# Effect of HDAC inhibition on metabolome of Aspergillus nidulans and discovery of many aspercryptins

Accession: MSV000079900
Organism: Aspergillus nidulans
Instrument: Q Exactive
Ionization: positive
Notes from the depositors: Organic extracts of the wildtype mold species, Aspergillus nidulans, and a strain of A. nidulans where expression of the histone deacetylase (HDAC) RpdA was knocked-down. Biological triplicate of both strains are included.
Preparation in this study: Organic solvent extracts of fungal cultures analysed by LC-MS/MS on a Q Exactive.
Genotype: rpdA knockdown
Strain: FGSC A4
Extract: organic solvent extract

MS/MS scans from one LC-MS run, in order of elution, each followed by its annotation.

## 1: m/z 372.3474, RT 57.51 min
57.0708, 3
59.0612, 10
71.0862, 4 C5H11+
88.0763, 41 C4H10NO+
91.0578, 5
101.0601, 5 C5H9O2+
106.0866, 100 C4H12NO2+
111.0444, 7 C6H7O2+
129.0547, 17 C6H9O3+
147.0652, 23
148.0687, 2
283.2633, 5 C18H35O2+ (loss of C4H11NO)
311.2945, 16 C20H39O2+ (loss of C2H7NO)
354.3362, 6 C22H44NO2+ (loss of H2O)
355.0694, 3
356.0708, 2
372.3472, 22 C22H46NO3+ precursor
ID: Tentative composition C22H46NO3+. Estimated probability 0.80.
Ranked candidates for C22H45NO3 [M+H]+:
N,N-bis(2-hydroxyethyl)octadecanamide, CCCCCCCCCCCCCCCCCC(=O)N(CCO)CCO (0.13)
2-(2-hydroxyethylamino)ethyl octadecanoate, CCCCCCCCCCCCCCCCCC(=O)OCCNCCO (0.04)
none of these (0.83)

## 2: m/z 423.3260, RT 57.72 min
57.0707, 4 C4H9+
69.0707, 4 C5H9+
71.0863, 4
81.0705, 4
83.0861, 5 C6H11+
89.0602, 4
95.0861, 6 C7H11+
97.1016, 3
111.0808, 3
113.0965, 6 C7H13O+
123.1170, 3
149.0234, 5
156.1382, 5
163.1481, 2
175.1481, 3
183.1172, 3
187.1486, 2
195.1228, 3
197.1323, 3
217.1584, 5 C15H21O+
231.1745, 6 C16H23O+
255.1741, 2
267.2105, 3
281.1899, 26 C20H25O+
283.2054, 11 C20H27O+
311.2368, 10 C22H31O+
321.2212, 4
335.2367, 5 C24H31O+ (loss of C5H12O)
339.2319, 15 C23H31O2+ (loss of C6H12)
349.2523, 10 C25H33O+ (loss of C4H10O)
351.2677, 3
367.2630, 12 C25H35O2+ (loss of C4H8)
405.0603, 8
405.3151, 100 C29H41O+ (loss of H2O)
406.3182, 5
423.3259, 89 C29H43O2+ precursor
ID: Tentative composition C29H43O2+. Estimated probability 0.83.

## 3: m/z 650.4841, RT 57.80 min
59.0500, 3
87.0447, 2
89.0603, 14
133.0860, 14
177.1122, 3
184.0734, 3
245.2264, 9 C18H29+
307.2630, 100 C20H35O2+
308.2666, 7
ID: Ion C34H68NO10+, likely [M+NH4]+ of C34H64O10; structure open. Class: Fatty Acyls. Estimated probability 0.94.
Ranked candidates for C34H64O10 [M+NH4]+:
CCCCCC=CCC=CCCCCCCCC(=O)OCCOCCOCCOCCOCCOCCOCCOCCO (in silico) (0.20)
none of these (0.80)

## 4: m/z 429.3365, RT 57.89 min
57.0707, 14 C4H9+
59.0611, 9
69.0706, 100 C5H9+
81.0705, 14 C6H9+
83.0861, 49 C6H11+
95.0860, 16 C7H11+
107.0859, 10 C8H11+
109.1016, 11 C8H13+
121.1014, 11 C9H13+
123.1170, 9 C9H15+
125.1326, 34 C9H17+
133.1013, 15 C10H13+
135.1169, 14 C10H15+
145.1012, 13 C11H13+
147.1168, 14 C11H15+
149.1325, 11 C11H17+
159.1167, 8 C12H15+
163.1116, 10 C11H15O+
185.1324, 7 C14H17+
199.1480, 10 C15H19+
213.1637, 14 C16H21+
239.1796, 10 C18H23+
241.1948, 14 C18H25+
257.1904, 9 C18H25O+
269.1899, 16 C19H25O+
283.2419, 23 C21H31+
287.2001, 11 C19H27O2+
295.2422, 8 C22H31+
301.2530, 7 C21H33O+
359.0278, 9
365.3200, 20 C27H41+ (loss of CH2O2 + H2O)
375.3044, 7 C28H39+ (loss of 3 H2O)
383.3307, 17 C27H43O+ (loss of CH2O2)
385.3090, 7
393.3148, 32 C28H41O+ (loss of 2 H2O)
411.3256, 33 C28H43O2+ (loss of H2O)
ID: Composition C28H45O3+; not identified further. Estimated probability 1.00.
Ranked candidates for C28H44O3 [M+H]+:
Ergosterol peroxide, CC(C)C(C)C=CC(C)C1CCC2C1(C)CCC1C23C=CC2(CC(O)CCC12C)OO3 (0.06)
3beta,5alpha-dihydroxyergosta-7,22-dien-6-one, CC(C)C(C)C=CC(C)C1CCC2C3=CC(=O)C4(O)CC(O)CCC4(C)C3CCC21C (0.05)
none of these (0.89)

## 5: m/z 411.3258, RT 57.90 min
57.0707, 20 C4H9+
59.0612, 15
69.0455, 21
69.0706, 89 C5H9+
81.0705, 21 C6H9+
83.0861, 44 C6H11+
89.0604, 12
95.0860, 21 C7H11+
97.1017, 11 C7H13+
100.1126, 29
107.0858, 14 C8H11+
109.1016, 14 C8H13+
115.0757, 38 C6H11O2+
121.1016, 13 C9H13+
123.1170, 17 C9H15+
125.1327, 26 C9H17+
133.1013, 13 C10H13+
135.1171, 14 C10H15+
141.1275, 11 C9H17O+
147.1170, 14 C11H15+
149.1327, 11 C11H17+
161.1327, 15 C12H17+
199.1480, 16 C15H19+
213.1640, 16 C16H21+
251.1799, 11 C19H23+
257.1904, 13 C18H25O+
269.1898, 35 C19H25O+
271.2057, 11 C19H27O+
283.2418, 22 C21H31+
323.2372, 14 C23H31O+ (loss of C5H12O)
327.0786, 11
365.3204, 18 C27H41+ (loss of CH2O2)
375.3050, 11 C28H39+ (loss of 2 H2O)
383.3316, 13 C27H43O+ (loss of CO)
393.3152, 65 C28H41O+ (loss of H2O)
411.3264, 100 C28H43O2+ precursor
ID: Composition C28H43O2+; not identified further. Estimated probability 0.99.

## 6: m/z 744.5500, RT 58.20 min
59.0499, 3
81.0705, 5 C6H9+
83.0861, 4
86.0970, 11 C5H12N+
89.0602, 3
95.0860, 6 C7H11+
97.1016, 4
109.1014, 3
114.1280, 100 C7H16N+
115.1313, 11
123.1170, 3
184.0733, 28 C5H15NO4P+
184.2060, 6 C12H26N+
202.2165, 8 C12H28NO+
212.2009, 5 C13H26NO+
215.1388, 7
225.1231, 4
243.1338, 15
256.1654, 10
263.2370, 3
265.2525, 4 C18H33O+
282.2063, 7 C16H28NO3+
298.2488, 19
299.2328, 49
300.2362, 13
316.2594, 10
439.3642, 6
440.3458, 12
441.3511, 6
575.5019, 3
602.5220, 13
603.5338, 62 C39H71O4+
604.5380, 7
646.4525, 3
682.4749, 6
683.4770, 5
ID: Precursor ion composition C41H79NO8P+; no structure assigned.

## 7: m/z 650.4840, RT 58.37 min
59.0500, 3
89.0602, 13
133.0860, 12
177.1121, 4
245.2262, 9 C18H29+
307.2629, 100 C20H35O2+
308.2662, 8
ID: Ion C34H68NO10+, likely [M+NH4]+ of C34H64O10; structure open. Class: Fatty Acyls. Estimated probability 0.90.
Ranked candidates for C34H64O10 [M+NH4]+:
CCCCCC=CCC=CCCCCCCCC(=O)OCCOCCOCCOCCOCCOCCOCCOCCO (in silico) (0.19)
none of these (0.81)

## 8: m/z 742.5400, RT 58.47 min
59.0499, 4 C3H7O+
67.0550, 4 C5H7+
69.0706, 4 C5H9+
81.0705, 7 C6H9+
83.0861, 5 C6H11+
86.0970, 6
87.0446, 4 C4H7O2+
89.0602, 31
95.0859, 8 C7H11+
109.1014, 5 C8H13+
114.1280, 54 C7H16N+
121.1014, 4 C9H13+
123.1170, 4 C9H15+
133.0860, 26
134.0893, 4
149.1325, 4
177.1119, 5
184.2060, 4
202.2166, 7 C12H28NO+
243.1338, 6
256.1655, 6
263.2368, 5 C18H31O+
265.2524, 6 C18H33O+
283.2630, 100 C18H35O2+
284.2663, 26
298.2486, 8
299.2328, 25
309.2786, 37 C20H37O2+
310.2820, 42
311.2837, 5
316.2593, 6
439.3640, 5
440.3473, 8
600.5066, 10
601.5186, 81 C39H69O4+
602.5214, 7
ID: Lipid: PE 36:3 (C41H76NO8P, [M+H]+).

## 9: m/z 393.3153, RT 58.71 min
57.0707, 17 C4H9+
69.0706, 100 C5H9+
71.0863, 14 C5H11+
81.0705, 12 C6H9+
83.0862, 38 C6H11+
95.0860, 25 C7H11+
109.1015, 16 C8H13+
123.1171, 9 C9H15+
125.1327, 17 C9H17+
149.0234, 74
150.0267, 37
167.0339, 12
168.0372, 8
197.1325, 7 C15H17+
209.1326, 8 C16H17+
211.1482, 6 C16H19+
213.1274, 7 C15H17O+
215.1432, 13 C15H19O+
223.1482, 14 C17H19+
227.1430, 31 C16H19O+
239.1431, 16 C17H19O+
241.1586, 25 C17H21O+
249.1638, 26 C19H21+
251.1793, 22 C19H23+
263.1794, 6 C20H23+
267.1743, 60 C19H23O+
268.1796, 5
269.1899, 7 C19H25O+
281.1898, 7 C20H25O+
291.2104, 13 C22H27+
305.2263, 31 C23H29+ (loss of C5H12O)
309.2213, 5 C22H29O+ (loss of C6H12)
323.2367, 9 C23H31O+ (loss of C5H10)
375.3046, 81 C28H39+ (loss of H2O)
376.3076, 6
393.3164, 39 C28H41O+ precursor
ID: Composition C28H41O+; not identified further. Class: Steroids and steroid derivatives. Estimated probability 0.96.

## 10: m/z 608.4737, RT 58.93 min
89.0603, 11
133.0860, 11
177.1122, 2
247.2421, 3
283.2630, 40 C18H35O2+
307.2631, 4
308.2664, 5
309.2787, 100 C20H37O2+
310.2821, 7
ID: Ion C32H66NO9+, likely [M+NH4]+ of C32H62O9; structure open. Estimated probability 0.94.
Ranked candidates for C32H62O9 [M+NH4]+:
CCCCCCCCC=CCCCCCCCC(=O)OCCOCCOCCOCCOCCOCCOCCO (in silico) (0.19)
none of these (0.81)

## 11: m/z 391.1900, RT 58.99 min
57.0707, 5 C4H9+
69.0706, 3
71.0863, 15 C5H11+
149.0234, 100 C8H5O3+
167.0340, 17 C8H7O4+
323.1276, 10 C20H19O4+ (loss of C5H8)
335.1276, 25 C21H19O4+ (loss of C4H8)
349.1434, 7 C22H21O4+ (loss of C3H6)
391.1901, 83 C25H27O4+ precursor
ID: Tentative composition C25H27O4+. Estimated probability 0.75.

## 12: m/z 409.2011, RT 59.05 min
69.0706, 18 C5H9+
81.0705, 4 C6H9+
83.0861, 3
95.0860, 8 C7H11+
107.0859, 3
109.1015, 10 C8H13+
121.1014, 5 C9H13+
123.1170, 6 C9H15+
135.1169, 6 C10H15+
137.1325, 3
147.1168, 2
149.1325, 12 C11H17+
161.1325, 2
163.1481, 4
189.1637, 2
191.1794, 17 C14H23+
203.1794, 7 C15H23+
205.1950, 9
217.1950, 6
267.1742, 3
323.1275, 99 C20H19O4+ (loss of C5H10O)
324.1310, 5
335.1274, 58 C21H19O4+ (loss of C4H10O)
336.1310, 3
349.1432, 16 C22H21O4+ (loss of C3H8O)
391.1900, 100 C25H27O4+ (loss of H2O)
392.1935, 8
ID: Composition C25H29O5+; not identified further. Estimated probability 0.98.

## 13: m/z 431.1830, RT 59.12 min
59.0612, 3
69.0706, 2
88.0762, 3
98.9847, 5
139.0389, 7 C7H7O3+
171.0140, 4
245.2264, 3
307.2630, 18
308.2663, 4
311.2943, 6
333.1100, 4 C19H18NaO4+ (loss of C6H10O)
344.1016, 4
362.1122, 100 C20H19NaO5+•
363.1192, 13
431.1823, 9 C25H28NaO5+ precursor
ID: Ion C25H28NaO5+, likely [M+Na]+ of C25H28O5; structure open. Estimated probability 0.92.
Ranked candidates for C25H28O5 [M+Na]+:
Emericellin, CC(C)=CCOc1c(C)cc2oc3c(CC=C(C)C)ccc(O)c3c(=O)c2c1CO (0.10)
Tenellone D, CC(C)=CCOc1cc(C)cc(C(=O)c2c(CC=C(C)C)ccc(O)c2C=O)c1O (0.10)
Tenellone M, CC(C)=CCOc1cc(C)c2c(c1O)C(=O)c1c(CC=C(C)C)ccc(O)c1CO2 (0.07)
Isoemericellin, CC(C)=CCOc1c(C)cc2oc3ccc(CC=C(C)C)c(O)c3c(=O)c2c1CO (0.07)
CC(C)=CCC12CC=C(C)COc3cccc(CO)c3C(O)=C(C(=O)C=C1C)C2=O (0.03)
none of these (0.63)

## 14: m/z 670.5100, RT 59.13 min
89.0603, 11 C4H9O2+
133.0861, 10 C6H13O3+
177.1122, 3
283.2631, 100 C18H35O2+
284.2666, 6
ID: Ion C34H72NO11+, likely [M+NH4]+ of C34H68O11; structure open. Class: Fatty Acyls. Estimated probability 0.98.
Ranked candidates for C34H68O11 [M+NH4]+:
CCCCCCCCCCCCCCCC(=O)OCCOCCOCCOCCOCCOCCOCCOCCOCCO (0.58)
none of these (0.42)

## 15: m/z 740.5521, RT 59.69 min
89.0603, 16 C4H9O2+
133.0860, 14 C6H13O3+
177.1121, 4
276.2683, 2
297.2787, 9 C19H37O2+
309.2786, 100 C20H37O2+
310.2820, 6
599.5032, 5
ID: Ion C38H78NO12+, likely [M+NH4]+ of C38H74O12; structure open. Class: Fatty Acyls. Estimated probability 0.99.
Ranked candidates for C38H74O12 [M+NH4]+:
CCCCCCCCC=CCCCCCCCC(=O)OCCOCCOCCOCCOCCOCCOCCOCCOCCOCCO (in silico) (0.22)
none of these (0.78)

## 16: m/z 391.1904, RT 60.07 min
57.0707, 5 C4H9+
69.0706, 3
71.0862, 13 C5H11+
149.0234, 98 C8H5O3+
167.0339, 17 C8H7O4+
323.1277, 13 C20H19O4+ (loss of C5H8)
335.1276, 36 C21H19O4+ (loss of C4H8)
349.1434, 8 C22H21O4+ (loss of C3H6)
391.1903, 100 C25H27O4+ precursor
ID: Tentative composition C25H27O4+. Estimated probability 0.75.

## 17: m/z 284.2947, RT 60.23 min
57.0708, 5 C4H9+
67.0550, 2 C5H7+
69.0706, 4 C5H9+
71.0863, 7 C5H11+
81.0705, 4 C6H9+
83.0862, 5 C6H11+
85.1017, 4 C6H13+
95.0860, 4 C7H11+
97.0652, 2 C6H9O+
97.1016, 5 C7H13+
103.0758, 2
107.0858, 2 C8H11+
109.1016, 4 C8H13+
111.0807, 2 C7H11O+
111.1171, 3 C8H15+
121.1015, 4 C9H13+
123.1171, 2 C9H15+
125.0961, 2 C8H13O+
135.1169, 5 C10H15+
139.1118, 3 C9H15O+
149.1324, 5 C11H17+
153.1274, 3 C10H17O+
159.1170, 4
163.0754, 2
163.1480, 4
167.1432, 2
177.1638, 3
181.1583, 2
191.1795, 2
222.9689, 2
242.2478, 6 C15H32NO+ (loss of C3H6)
243.2515, 2
247.2419, 6
248.2454, 2
265.2525, 3
284.2947, 100 C18H38NO+ precursor
ID: Tentative composition C18H38NO+. Estimated probability 0.87.

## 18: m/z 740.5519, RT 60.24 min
89.0603, 13 C4H9O2+
133.0860, 13 C6H13O3+
177.1122, 4
297.2788, 3
309.2786, 100 C20H37O2+
310.2820, 5
599.5035, 3
ID: Ion C38H78NO12+, likely [M+NH4]+ of C38H74O12; structure open. Estimated probability 0.99.
Ranked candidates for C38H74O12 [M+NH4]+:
CCCCCCCCC=CCCCCCCCC(=O)OCCOCCOCCOCCOCCOCCOCCOCCOCCOCCO (in silico) (0.22)
none of these (0.78)
